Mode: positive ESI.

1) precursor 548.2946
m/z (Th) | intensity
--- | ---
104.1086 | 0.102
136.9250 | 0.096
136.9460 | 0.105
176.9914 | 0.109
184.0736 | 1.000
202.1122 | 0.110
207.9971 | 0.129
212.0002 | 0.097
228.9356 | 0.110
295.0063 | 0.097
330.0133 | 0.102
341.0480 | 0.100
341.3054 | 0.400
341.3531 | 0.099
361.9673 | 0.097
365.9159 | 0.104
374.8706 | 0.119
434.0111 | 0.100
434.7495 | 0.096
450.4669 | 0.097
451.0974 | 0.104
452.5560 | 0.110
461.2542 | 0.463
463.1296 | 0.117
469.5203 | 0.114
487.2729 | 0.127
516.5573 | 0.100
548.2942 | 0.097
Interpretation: The ion is C24H48NNaO9P+. Another ion of the same compound would help confirm this. Estimated probability 0.95. Retention time: 603 s.
Fragment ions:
- m/z 176.9914 C3H7NaO5P+
- m/z 207.9971 C3H8NNaO6P+
- m/z 341.3054 C21H41O3+
- m/z 461.2542 C22H40NO7P+•
- m/z 548.2942 precursor

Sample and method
Species: Mus musculus
MS platform: maXis
Preparation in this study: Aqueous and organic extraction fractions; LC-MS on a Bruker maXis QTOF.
Study design: Control mouse dataset with aqueous (A) and organic (B) extraction fractions of numbered samples, plus chow, stool, control and QC samples. Runs are triplicate injections of each sample.
Extract: aqueous
Title: Mouse dataset
Tags: Mouse
